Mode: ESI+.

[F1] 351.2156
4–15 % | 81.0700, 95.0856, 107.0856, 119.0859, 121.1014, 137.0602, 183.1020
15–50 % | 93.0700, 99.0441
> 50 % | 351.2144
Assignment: Not annotated. Elutes at 3.7 min.

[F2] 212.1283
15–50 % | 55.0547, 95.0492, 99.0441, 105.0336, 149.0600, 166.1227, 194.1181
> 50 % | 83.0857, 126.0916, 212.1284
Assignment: Composition C11H18NO3+; not identified further. Elutes at 3.1 min.
Fragment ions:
- 212.1284 precursor
- 194.1181 C11H16NO2+
- 166.1227 C10H16NO+
- 149.0600 C9H9O2+
- 126.0916 C7H12NO+
- 105.0336 C7H5O+
- 99.0441 C5H7O2+
- 95.0492 C6H7O+
- 83.0857 C6H11+
- 55.0547 C4H7+

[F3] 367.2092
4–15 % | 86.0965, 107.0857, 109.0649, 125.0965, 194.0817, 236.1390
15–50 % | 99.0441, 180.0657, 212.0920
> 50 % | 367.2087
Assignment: Formula only (level 4): C16H26N6O4, [M+H]+. Elutes at 3.0 min.
Fragment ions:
- 367.2087 precursor
- 236.1390 C12H18N3O2+
- 212.0920 C10H14NO4+
- 194.0817 C10H12NO3+
- 180.0657 C9H10NO3+
- 125.0965 C8H13O+
- 109.0649 C7H9O+
- 107.0857 C8H11+
- 99.0441 C5H7O2+
- 86.0965 C5H12N+

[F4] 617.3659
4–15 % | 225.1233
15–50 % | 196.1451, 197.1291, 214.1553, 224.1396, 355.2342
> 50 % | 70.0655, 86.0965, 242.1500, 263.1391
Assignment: Ion C31H49N6O7+, likely [M+H]+ of C31H48N6O7; structure open. Elutes at 3.3 min.
Fragment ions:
- 355.2342 C17H31N4O4+
- 263.1391 C14H19N2O3+
- 242.1500 C11H20N3O3+
- 225.1233 C11H17N2O3+
- 224.1396 C11H18N3O2+
- 214.1553 C10H20N3O2+
- 197.1291 C10H17N2O2+
- 196.1451 C10H18N3O+
- 86.0965 C5H12N+
- 70.0655 C4H8N+

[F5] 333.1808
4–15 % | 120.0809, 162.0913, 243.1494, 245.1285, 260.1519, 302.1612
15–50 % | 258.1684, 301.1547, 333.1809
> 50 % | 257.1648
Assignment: Ion C18H25N2O4+, likely [M+H]+ of C18H24N2O4; structure open. Elutes at 3.4 min.
Fragment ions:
- 333.1809 precursor
- 301.1547 C17H21N2O3+
- 257.1648 C16H21N2O+
- 245.1285 C14H17N2O2+
- 243.1494 C15H19N2O+
- 162.0913 C10H12NO+
- 120.0809 C8H10N+

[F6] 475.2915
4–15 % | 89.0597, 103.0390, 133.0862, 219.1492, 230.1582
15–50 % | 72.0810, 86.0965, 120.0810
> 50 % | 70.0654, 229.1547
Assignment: Ion C25H39N4O5+, likely [M+H]+ of C25H38N4O5; structure open. Elutes at 3.1 min.
Candidates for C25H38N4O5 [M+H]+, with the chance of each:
- CCC(C)C(NC(=O)C1CCCN1C(=O)C(Cc1ccccc1)NC(=O)C(N)C(C)C)C(=O)O (in silico) (0.08)
- CC(C)CC(NC(=O)C1CCCN1C(=O)C(Cc1ccccc1)NC(=O)C(N)C(C)C)C(=O)O (in silico) (0.07)
- none of these (0.85)
Fragment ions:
- 229.1547 C11H21N2O3+
- 219.1492 C13H19N2O+
- 120.0810 C8H10N+
- 103.0390 C4H7O3+
- 86.0965 C5H12N+
- 72.0810 C4H10N+
- 70.0654 C4H8N+

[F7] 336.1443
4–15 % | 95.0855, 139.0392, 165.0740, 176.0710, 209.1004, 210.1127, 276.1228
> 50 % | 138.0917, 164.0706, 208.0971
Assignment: Composition C17H22NO6+; not identified further. Elutes at 3.6 min.
Fragment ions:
- 276.1228 C15H18NO4+
- 210.1127 C11H16NO3+
- 208.0971 C11H14NO3+
- 176.0710 C10H10NO2+
- 164.0706 C9H10NO2+
- 139.0392 C7H7O3+
- 138.0917 C8H12NO+
- 95.0855 C7H11+

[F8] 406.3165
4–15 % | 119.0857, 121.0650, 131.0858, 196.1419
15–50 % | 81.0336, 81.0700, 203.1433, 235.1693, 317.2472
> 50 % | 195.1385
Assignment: Ion C21H44NO6+, likely [M+NH4]+ of C21H40O6; structure open. Elutes at 3.6 min.
Fragment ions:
- 317.2472 C21H33O2+
- 203.1433 C14H19O+
- 195.1385 C12H19O2+
- 131.0858 C10H11+
- 121.0650 C8H9O+
- 119.0857 C9H11+
- 81.0700 C6H9+
- 81.0336 C5H5O+

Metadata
Species: Homo sapiens
Acquired on: Q Exactive
Study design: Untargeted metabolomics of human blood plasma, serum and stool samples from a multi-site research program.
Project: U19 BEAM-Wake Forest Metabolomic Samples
Keywords: Serum, Plasma, Fecal
Accession: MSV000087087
